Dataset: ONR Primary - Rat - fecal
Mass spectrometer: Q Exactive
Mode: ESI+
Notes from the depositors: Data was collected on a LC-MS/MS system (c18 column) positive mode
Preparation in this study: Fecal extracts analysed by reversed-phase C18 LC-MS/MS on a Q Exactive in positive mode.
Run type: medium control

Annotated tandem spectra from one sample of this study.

{"id": "F1", "precursor_mz": 415.2321, "precursor_charge": "1+", "rt_s": 336, "mz": [55.055, 67.055, 69.034, 69.070, 79.054, 81.070, 83.086, 93.070, 97.101, 98.105, 107.085, 111.080, 125.096, 126.099, 135.080, 143.107, 153.091, 171.101, 189.112, 227.128, 397.222, 415.233], "h": [18.8, 9.1, 6.4, 4.9, 7.7, 7.2, 24.7, 4.1, 86.0, 3.3, 20.7, 3.5, 100.0, 3.7, 8.1, 6.1, 7.6, 12.2, 58.0, 35.6, 6.5, 28.1], "ann": ["C4H7+", "C5H7+", "C4H5O+", "C5H9+", "C6H7+", "C6H9+", "C6H11+", "C7H9+", "C7H13+", "", "C8H11+", "", "C8H13O+", "", "C9H11O+", "C8H15O2+", "C9H13O2+", "C9H15O3+", "C9H17O4+", "C12H19O4+", "C21H33O7+ (loss of H2O)", "precursor"]}
Call: The ion is C21H35O8+.

{"id": "F2", "precursor_mz": 325.2000, "precursor_charge": "1+", "rt_s": 338, "mz": [67.055, 71.086, 79.054, 81.070, 83.086, 93.070, 95.086, 97.101, 99.080, 107.086, 109.101, 119.086, 121.101, 125.096, 135.116, 137.096, 145.101, 155.107, 163.111, 189.112, 289.181, 307.189], "h": [39.7, 49.0, 25.5, 37.3, 17.5, 36.1, 89.7, 31.0, 44.8, 27.1, 100.0, 26.0, 37.4, 43.7, 27.9, 37.7, 20.0, 43.8, 30.7, 23.3, 24.1, 31.0], "ann": ["C5H7+", "", "C6H7+", "C6H9+", "C6H11+", "C7H9+", "C7H11+", "C7H13+", "", "C8H11+", "C8H13+", "C9H11+", "C9H13+", "C8H13O+", "C10H15+", "C9H13O+", "C11H13+", "C9H15O2+", "C11H15O+", "", "", "C18H27O4+ (loss of H2O)"]}
Call: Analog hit: FA 18:3;O2 | [M+H-H2O]+ | delta +31.9898 | +O2. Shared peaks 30, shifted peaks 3. Ion formula C18H29O5+. The link is tentative.

{"id": "F3", "precursor_mz": 283.2626, "precursor_charge": "1+", "rt_s": 338, "mz": [55.055, 67.055, 69.070, 71.086, 79.054, 81.070, 83.086, 85.065, 93.070, 95.085, 97.065, 97.101, 99.080, 107.086, 109.101, 121.101, 123.117, 125.096, 135.117, 189.112, 241.122, 283.264], "h": [54.8, 81.4, 84.6, 49.1, 47.1, 92.4, 38.6, 20.0, 65.6, 100.0, 22.5, 70.9, 38.0, 46.4, 57.4, 37.0, 21.3, 44.6, 36.9, 19.6, 20.4, 21.7], "ann": ["C4H7+", "C5H7+", "C5H9+", "C5H11+", "C6H7+", "C6H9+", "C6H11+", "C5H9O+", "C7H9+", "C7H11+", "C6H9O+", "C7H13+", "C6H11O+", "C8H11+", "C8H13+", "C9H13+", "C9H15+", "C8H13O+", "C10H15+", "", "", "precursor"]}
Call: C18H35O2+; most likely C18H34O2 as [M+H]+. No structure assigned.

{"id": "F4", "precursor_mz": 281.2104, "precursor_charge": "1+", "rt_s": 339, "mz": [55.055, 67.055, 69.070, 71.086, 79.054, 81.070, 83.086, 91.054, 93.070, 95.049, 95.085, 97.101, 99.080, 107.085, 109.101, 121.101, 137.096, 147.117, 151.112, 165.127, 263.200, 281.211], "h": [9.9, 23.3, 9.6, 44.2, 12.0, 22.0, 8.8, 9.5, 18.0, 15.6, 23.7, 9.9, 35.0, 14.7, 20.3, 9.7, 18.7, 10.8, 51.8, 8.3, 69.4, 100.0], "ann": ["C4H7+", "C5H7+", "C5H9+", "C5H11+", "C6H7+", "C6H9+", "C6H11+", "C7H7+", "C7H9+", "C6H7O+", "C7H11+", "C7H13+", "C6H11O+", "C8H11+", "C8H13+", "C9H13+", "C9H13O+", "C11H15+", "C10H15O+", "C11H17O+", "C17H27O2+ (loss of H2O)", "precursor"]}
Call: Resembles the [M+H-H2O]+ spectrum of FA 18:3;O2 (m/z 293.2111); the precursor differs by -C. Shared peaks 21, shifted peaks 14. That gives C17H29O3+. The scaffold is a hypothesis.

{"id": "F5", "precursor_mz": 660.3956, "precursor_charge": "1+", "rt_s": 342, "mz": [67.054, 81.070, 83.086, 93.070, 95.086, 97.101, 107.049, 107.085, 109.101, 119.086, 125.096, 145.102, 163.112, 173.097, 189.113, 191.106, 193.123, 227.128, 265.145, 399.238, 437.255, 453.246], "h": [42.0, 22.4, 22.9, 10.1, 18.1, 35.7, 18.1, 14.7, 56.6, 9.5, 46.9, 11.1, 30.8, 11.0, 37.1, 18.7, 22.6, 100.0, 20.3, 22.7, 11.5, 17.7], "ann": ["C5H7+", "C6H9+", "C6H11+", "C7H9+", "C7H11+", "C7H13+", "C7H7O+", "C8H11+", "C8H13+", "C9H11+", "C8H13O+", "C11H13+", "C11H15O+", "C12H13O+", "C9H17O4+", "C12H15O2+", "C12H17O2+", "C12H19O4+", "", "C21H35O7+", "", ""]}
Call: C33H58NO12+; most likely C33H54O12 as [M+NH4]+. No structure assigned.

{"id": "F6", "precursor_mz": 602.3515, "precursor_charge": "1+", "rt_s": 346, "mz": [67.055, 79.055, 81.070, 83.086, 95.086, 97.101, 107.086, 109.101, 123.081, 125.096, 139.075, 141.091, 151.076, 153.091, 187.097, 189.112, 227.128, 229.143, 381.229, 397.222, 399.239, 413.218], "h": [42.6, 14.9, 25.6, 19.9, 43.8, 36.1, 19.3, 60.8, 54.6, 70.0, 10.1, 17.6, 32.6, 19.0, 17.5, 42.9, 100.0, 17.3, 18.5, 36.0, 51.1, 29.1], "ann": ["C5H7+", "C6H7+", "C6H9+", "C6H11+", "C7H11+", "C7H13+", "C8H11+", "C8H13+", "C8H11O+", "C8H13O+", "C8H11O2+", "C8H13O2+", "C9H11O2+", "C9H13O2+", "C9H15O4+", "C9H17O4+", "C12H19O4+", "C12H21O4+", "", "C21H33O7+", "C21H35O7+", "C21H33O8+"]}
Call: C30H52NO11+; most likely C30H48O11 as [M+NH4]+. No structure assigned.

{"id": "F7", "precursor_mz": 371.2420, "precursor_charge": "1+", "rt_s": 350, "mz": [55.055, 57.070, 67.055, 69.034, 69.070, 79.055, 81.070, 83.086, 95.086, 97.101, 107.085, 109.101, 125.096, 126.100, 127.112, 135.080, 143.107, 153.091, 171.102, 189.112, 227.128, 371.245], "h": [20.6, 100.0, 27.8, 5.7, 4.7, 10.7, 13.3, 28.2, 11.1, 75.7, 19.9, 36.0, 85.4, 4.6, 39.9, 5.5, 7.6, 7.4, 9.1, 50.8, 16.0, 52.3], "ann": ["C4H7+", "C4H9+", "C5H7+", "C4H5O+", "C5H9+", "C6H7+", "C6H9+", "C6H11+", "C7H11+", "C7H13+", "C8H11+", "C8H13+", "C8H13O+", "", "C8H15O+", "C9H11O+", "C8H15O2+", "C9H13O2+", "C9H15O3+", "C9H17O4+", "C12H19O4+", "precursor"]}
Call: Best ion formula, uncertain: C20H35O6+.

{"id": "F8", "precursor_mz": 353.2680, "precursor_charge": "1+", "rt_s": 351, "mz": [55.055, 67.055, 69.070, 79.054, 81.070, 93.070, 95.085, 97.101, 107.085, 109.101, 119.085, 121.101, 123.116, 131.086, 135.117, 145.101, 149.132, 159.117, 163.148, 173.132, 243.210, 261.221], "h": [20.6, 68.6, 20.8, 33.8, 100.0, 49.6, 83.3, 24.6, 51.5, 72.7, 21.2, 42.8, 22.8, 25.1, 41.0, 23.6, 37.0, 20.3, 28.2, 24.9, 45.8, 93.2], "ann": ["C4H7+", "C5H7+", "C5H9+", "C6H7+", "C6H9+", "C7H9+", "C7H11+", "C7H13+", "C8H11+", "C8H13+", "C9H11+", "C9H13+", "C9H15+", "C10H11+", "C10H15+", "C11H13+", "C11H17+", "C12H15+", "C12H19+", "C13H17+", "C18H27+", "C18H29O+ (loss of C3H8O3)"]}
Call: [M+H]+ of MG 18:3, C21H36O4.

{"id": "F9", "precursor_mz": 471.3460, "precursor_charge": "1+", "rt_s": 352, "mz": [69.070, 81.070, 83.086, 93.070, 95.085, 97.101, 107.085, 109.101, 119.085, 121.101, 133.101, 135.044, 135.117, 151.075, 185.096, 247.169, 275.164, 277.180, 357.243, 435.326, 453.335, 471.347], "h": [25.9, 29.6, 26.8, 15.0, 33.6, 35.1, 36.5, 31.5, 17.0, 27.7, 16.0, 20.5, 17.4, 15.4, 14.4, 23.8, 22.9, 44.0, 17.9, 19.9, 43.7, 100.0], "ann": ["C5H9+", "C6H9+", "C6H11+", "C7H9+", "C7H11+", "C7H13+", "C8H11+", "C8H13+", "C9H11+", "C9H13+", "C10H13+", "C8H7O2+", "C10H15+", "C9H11O2+", "C13H13O+", "C16H23O2+", "C17H23O3+", "C17H25O3+", "C23H33O3+", "C30H43O2+ (loss of 2 H2O)", "C30H45O3+ (loss of H2O)", "precursor"]}
Call: The ion is C30H47O4+.

{"id": "F10", "precursor_mz": 760.4865, "precursor_charge": "1+", "rt_s": 353, "mz": [67.055, 79.054, 81.070, 83.086, 93.070, 95.086, 97.101, 107.085, 109.101, 123.081, 125.096, 151.076, 151.112, 153.091, 171.101, 177.127, 189.112, 227.128, 245.138, 277.216, 383.242, 413.217], "h": [23.0, 10.6, 25.8, 10.6, 11.9, 50.3, 26.3, 9.4, 23.9, 43.6, 51.5, 11.1, 8.4, 8.2, 10.7, 11.1, 43.9, 100.0, 8.7, 8.3, 9.2, 33.1], "ann": ["C5H7+", "C6H7+", "C6H9+", "C6H11+", "C7H9+", "C7H11+", "C7H13+", "C8H11+", "C8H13+", "C8H11O+", "C8H13O+", "C9H11O2+", "C10H15O+", "C9H13O2+", "C9H15O3+", "C12H17O+", "C9H17O4+", "C12H19O4+", "C12H21O5+", "C18H29O2+", "C21H35O6+", "C21H33O8+"]}
Call: C39H70NO13+; most likely C39H66O13 as [M+NH4]+. No structure assigned. Likely class: Glycerolipids.

{"id": "F11", "precursor_mz": 321.1817, "precursor_charge": "1+", "rt_s": 356, "mz": [67.054, 69.070, 71.086, 79.054, 81.070, 85.065, 93.070, 95.049, 95.085, 99.080, 105.069, 107.085, 109.065, 109.101, 119.085, 133.100, 145.101, 149.096, 151.111, 173.132, 303.231, 321.181], "h": [2.2, 3.0, 2.2, 2.2, 2.4, 2.5, 5.7, 2.2, 7.7, 2.5, 1.8, 3.0, 1.7, 2.5, 2.0, 1.9, 2.3, 2.1, 1.7, 7.8, 3.0, 100.0], "ann": ["C5H7+", "C5H9+", "C5H11+", "C6H7+", "C6H9+", "C5H9O+", "C7H9+", "C6H7O+", "C7H11+", "C6H11O+", "C8H9+", "C8H11+", "C7H9O+", "C8H13+", "C9H11+", "C10H13+", "C11H13+", "C10H13O+", "C10H15O+", "C13H17+", "", "precursor"]}
Call: The ion is C20H26NaO2+. Another ion of the same compound would help confirm this.

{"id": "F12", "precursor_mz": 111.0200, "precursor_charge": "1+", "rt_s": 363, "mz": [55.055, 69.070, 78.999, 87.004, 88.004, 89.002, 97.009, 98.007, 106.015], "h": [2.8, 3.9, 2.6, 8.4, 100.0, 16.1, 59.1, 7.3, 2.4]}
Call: No annotation.

{"id": "F13", "precursor_mz": 251.2000, "precursor_charge": "1+", "rt_s": 367, "mz": [57.070, 67.055, 71.086, 79.055, 81.070, 93.070, 95.086, 97.065, 99.080, 107.086, 109.101, 119.086, 123.117, 131.085, 133.101, 135.116, 137.096, 141.091, 195.117, 209.133, 233.190, 251.201], "h": [10.6, 29.6, 99.7, 17.8, 64.5, 30.8, 77.4, 17.1, 100.0, 25.6, 38.5, 38.8, 10.5, 10.1, 16.8, 39.1, 21.5, 19.4, 18.4, 51.8, 22.9, 82.6], "ann": ["C4H9+", "C5H7+", "C5H11+", "C6H7+", "C6H9+", "C7H9+", "C7H11+", "C6H9O+", "C6H11O+", "C8H11+", "C8H13+", "C9H11+", "C9H15+", "C10H11+", "C10H13+", "C10H15+", "C9H13O+", "C8H13O2+", "", "", "C16H25O+ (loss of H2O)", "precursor"]}
Call: The ion is C16H27O2+.

{"id": "F14", "precursor_mz": 308.2207, "precursor_charge": "1+", "rt_s": 367, "mz": [55.055, 67.055, 69.070, 71.086, 79.054, 81.070, 83.086, 93.070, 95.085, 97.101, 99.080, 105.070, 107.086, 109.101, 125.096, 164.107, 165.091, 191.107, 192.138, 290.211, 291.196, 308.222], "h": [12.6, 17.4, 10.6, 47.5, 13.8, 19.4, 10.0, 9.6, 16.1, 12.3, 30.4, 11.1, 19.3, 14.3, 13.9, 49.5, 13.8, 10.1, 100.0, 72.5, 14.2, 18.7], "ann": ["C4H7+", "C5H7+", "C5H9+", "C5H11+", "C6H7+", "C6H9+", "C6H11+", "C7H9+", "C7H11+", "C7H13+", "C6H11O+", "C8H9+", "C8H11+", "C8H13+", "C8H13O+", "C10H14NO+", "C10H13O2+", "C12H15O2+", "C12H18NO+", "C18H28NO2+ (loss of H2O)", "C18H27O3+ (loss of NH3)", "precursor"]}
Call: The ion is C18H30NO3+.

{"id": "F15", "precursor_mz": 642.3835, "precursor_charge": "1+", "rt_s": 379, "mz": [67.055, 79.055, 81.070, 83.086, 93.070, 95.086, 97.101, 107.086, 109.101, 119.086, 121.101, 125.096, 135.117, 145.101, 163.112, 189.113, 227.128, 229.145, 381.227, 399.240, 437.252, 453.248], "h": [21.6, 9.0, 12.2, 9.7, 8.4, 13.3, 23.8, 12.1, 37.6, 12.1, 8.5, 30.5, 23.3, 15.9, 36.9, 23.4, 100.0, 9.3, 22.7, 23.1, 17.9, 13.0], "ann": ["C5H7+", "C6H7+", "C6H9+", "C6H11+", "C7H9+", "C7H11+", "C7H13+", "C8H11+", "C8H13+", "C9H11+", "C9H13+", "C8H13O+", "C10H15+", "C11H13+", "C11H15O+", "C9H17O4+", "C12H19O4+", "", "C21H33O6+", "", "", "C24H37O8+"]}
Call: C33H56NO11+; most likely C33H52O11 as [M+NH4]+. No structure assigned.

{"id": "F16", "precursor_mz": 800.5156, "precursor_charge": "1+", "rt_s": 381, "mz": [55.055, 67.055, 79.055, 81.070, 83.086, 93.070, 95.086, 97.101, 107.085, 109.101, 121.101, 125.096, 135.117, 145.101, 163.112, 181.122, 189.112, 193.122, 227.128, 399.235, 437.253, 453.249], "h": [5.5, 18.1, 15.8, 14.3, 11.5, 16.2, 12.2, 21.7, 16.6, 15.2, 6.2, 32.5, 17.5, 6.8, 32.2, 5.7, 16.0, 10.4, 100.0, 5.5, 5.8, 16.0], "ann": ["C4H7+", "C5H7+", "C6H7+", "C6H9+", "C6H11+", "C7H9+", "C7H11+", "C7H13+", "C8H11+", "C8H13+", "C9H13+", "C8H13O+", "C10H15+", "C11H13+", "C11H15O+", "C11H17O2+", "C9H17O4+", "C12H17O2+", "C12H19O4+", "", "C24H37O7+", "C24H37O8+"]}
Call: C42H74NO13+; most likely C42H70O13 as [M+NH4]+. No structure assigned.

{"id": "F17", "precursor_mz": 265.1581, "precursor_charge": "1+", "rt_s": 382, "mz": [57.070, 67.055, 69.070, 71.086, 81.070, 93.070, 95.086, 99.080, 107.085, 109.101, 121.101, 123.117, 145.101, 195.117, 208.089, 209.117, 222.104, 223.112, 224.115, 237.128, 250.135, 265.158], "h": [1.8, 6.0, 4.1, 5.1, 9.8, 5.6, 9.9, 1.6, 4.3, 6.7, 4.3, 3.0, 1.6, 9.2, 5.6, 1.9, 25.8, 46.4, 3.7, 1.6, 8.7, 100.0], "ann": ["", "C5H7+", "C5H9+", "C5H11+", "C6H9+", "C7H9+", "C7H11+", "", "C8H11+", "C8H13+", "C9H13+", "C9H15+", "", "C15H15+ (loss of C4H6O)", "C15H12O+•", "", "C16H14O+•", "C16H15O+ (loss of C3H6)", "", "", "C18H18O+•", "precursor"]}
Call: The ion is C19H21O+.

{"id": "F18", "precursor_mz": 544.3474, "precursor_charge": "1+", "rt_s": 382, "mz": [67.055, 79.054, 81.070, 83.086, 95.086, 104.107, 109.101, 111.080, 119.085, 123.080, 125.096, 141.091, 155.106, 159.102, 173.117, 227.128, 229.144, 355.211, 356.215, 369.227, 370.232, 383.243], "h": [35.5, 4.2, 21.4, 5.3, 100.0, 4.8, 47.4, 3.5, 4.5, 4.8, 3.6, 3.5, 5.0, 16.5, 14.1, 3.6, 3.3, 45.4, 3.8, 59.0, 4.1, 12.4], "ann": ["C5H7+", "C6H7+", "C6H9+", "C6H11+", "C7H11+", "", "C8H13+", "", "C9H11+", "C8H11O+", "", "", "C9H15O2+", "C8H15O3+", "C9H17O3+", "", "", "C19H31O6+", "", "C20H33O6+", "", "C21H35O6+"]}
Call: C28H50NO9+; most likely C28H46O9 as [M+NH4]+. No structure assigned. Likely class: Glycerolipids.

{"id": "F19", "precursor_mz": 390.2845, "precursor_charge": "1+", "rt_s": 386, "mz": [55.055, 57.070, 67.054, 71.086, 81.070, 82.074, 95.086, 99.081, 109.101, 127.112, 173.118, 201.148, 202.150, 229.144, 355.248], "h": [4.5, 31.3, 39.2, 8.6, 5.7, 4.7, 21.3, 8.4, 64.3, 32.3, 10.6, 100.0, 7.0, 68.8, 57.0], "ann": ["C4H7+", "C4H9+", "C5H7+", "C5H11+", "C6H9+", "", "C7H11+", "C6H11O+", "C8H13+", "C8H15O+", "C9H17O3+", "C11H21O3+", "", "C12H21O4+", "C20H35O5+ (loss of H2O + NH3)"]}
Call: The ion is C20H40NO6+.

{"id": "F20", "precursor_mz": 467.3362, "precursor_charge": "1+", "rt_s": 387, "mz": [55.055, 67.055, 69.071, 79.055, 81.070, 83.086, 93.070, 95.086, 97.101, 107.086, 109.101, 121.101, 123.117, 125.096, 131.086, 133.102, 135.117, 137.132, 173.133, 189.112, 279.232, 467.339], "h": [15.1, 74.4, 12.9, 12.4, 100.0, 18.7, 14.3, 95.9, 40.3, 25.3, 41.0, 18.0, 31.5, 42.0, 9.8, 13.1, 10.0, 21.4, 10.1, 26.6, 35.8, 12.2], "ann": ["C4H7+", "C5H7+", "C5H9+", "C6H7+", "C6H9+", "C6H11+", "C7H9+", "C7H11+", "C7H13+", "C8H11+", "C8H13+", "C9H13+", "C9H15+", "C8H13O+", "C10H11+", "C10H13+", "C10H15+", "C10H17+", "C13H17+", "C9H17O4+", "C18H31O2+", "precursor"]}
Call: The ion is C27H47O6+. Likely class: Fatty Acyls.

{"id": "F21", "precursor_mz": 355.2472, "precursor_charge": "1+", "rt_s": 387, "mz": [55.055, 57.070, 59.049, 67.055, 69.070, 71.049, 81.070, 83.086, 85.065, 91.054, 93.070, 95.085, 107.085, 109.101, 110.104, 111.080, 119.086, 127.112, 137.096, 155.107, 173.117, 355.248], "h": [3.4, 74.3, 4.0, 60.5, 4.2, 3.2, 15.8, 5.5, 3.8, 3.0, 4.9, 15.0, 3.2, 100.0, 3.2, 3.7, 6.3, 38.7, 5.0, 10.6, 21.0, 41.2], "ann": ["", "C4H9+", "C3H7O+", "C5H7+", "C5H9+", "", "C6H9+", "C6H11+", "", "", "C7H9+", "C7H11+", "", "C8H13+", "", "", "C9H11+", "C8H15O+", "C9H13O+", "C9H15O2+", "C9H17O3+", "precursor"]}
Call: Best ion formula, uncertain: C20H35O5+. Co-elutes with F19, which gives this ion as a fragment: possibly formed in the source.

{"id": "F22", "precursor_mz": 265.2155, "precursor_charge": "1+", "rt_s": 389, "mz": [55.055, 57.070, 67.055, 69.070, 71.086, 79.055, 81.070, 83.086, 93.070, 95.085, 97.101, 99.080, 107.085, 109.101, 121.101, 123.117, 125.096, 135.117, 149.096, 149.132, 151.112, 265.216], "h": [13.8, 18.7, 53.4, 19.5, 24.9, 25.6, 94.2, 15.2, 29.3, 100.0, 17.4, 15.0, 32.2, 60.5, 32.8, 32.3, 20.5, 23.7, 17.7, 14.8, 14.4, 71.5], "ann": ["C4H7+", "C4H9+", "C5H7+", "C5H9+", "C5H11+", "C6H7+", "C6H9+", "C6H11+", "C7H9+", "C7H11+", "C7H13+", "C6H11O+", "C8H11+", "C8H13+", "C9H13+", "C9H15+", "C8H13O+", "C10H15+", "C10H13O+", "C11H17+", "C10H15O+", "precursor"]}
Call: The ion is C17H29O2+. Likely class: Fatty Acyls.

{"id": "F23", "precursor_mz": 402.3571, "precursor_charge": "1+", "rt_s": 393, "mz": [57.070, 283.263, 284.266, 402.357], "h": [5.9, 100.0, 11.5, 20.9], "ann": ["C4H9+", "C18H35O2+", "", "precursor"]}
Call: The ion is C23H48NO4+.

{"id": "F24", "precursor_mz": 336.2528, "precursor_charge": "1+", "rt_s": 394, "mz": [81.070, 95.086, 107.085, 109.101, 123.117, 125.096, 133.101, 135.117, 145.101, 147.117, 151.112, 159.117, 173.133, 193.123, 199.148, 255.211, 273.221, 301.216, 302.219, 336.256], "h": [6.3, 4.9, 3.0, 22.1, 29.3, 14.1, 7.6, 4.9, 3.4, 6.5, 7.9, 2.9, 6.2, 9.8, 4.0, 17.5, 10.5, 100.0, 9.8, 3.4], "ann": ["C6H9+", "C7H11+", "", "C8H13+", "C9H15+", "C8H13O+", "C10H13+", "C10H15+", "", "C11H15+", "C10H15O+", "", "C13H17+", "C12H17O2+", "", "C19H27+ (loss of CH7NO3)", "C19H29O+ (loss of CH5NO2)", "C20H29O2+ (loss of H2O + NH3)", "", "precursor"]}
Call: The ion is C20H34NO3+.

{"id": "F25", "precursor_mz": 612.3737, "precursor_charge": "1+", "rt_s": 394, "mz": [67.055, 81.070, 83.086, 91.054, 93.070, 95.086, 97.101, 109.101, 125.096, 133.101, 135.117, 155.107, 161.096, 163.111, 173.118, 189.112, 227.128, 369.228, 399.237, 407.242, 423.237, 437.253], "h": [48.7, 18.5, 11.0, 20.9, 18.8, 33.9, 31.9, 78.2, 42.9, 72.0, 25.7, 10.2, 18.5, 32.3, 9.8, 31.3, 100.0, 28.9, 29.3, 27.2, 51.4, 17.3], "ann": ["C5H7+", "C6H9+", "C6H11+", "C7H7+", "C7H9+", "C7H11+", "C7H13+", "C8H13+", "C8H13O+", "C10H13+", "C10H15+", "C9H15O2+", "C11H13O+", "C11H15O+", "C9H17O3+", "C9H17O4+", "C12H19O4+", "C20H33O6+", "C21H35O7+", "C23H35O6+", "C23H35O7+", "C24H37O7+"]}
Call: The ion is C32H54NO10+.
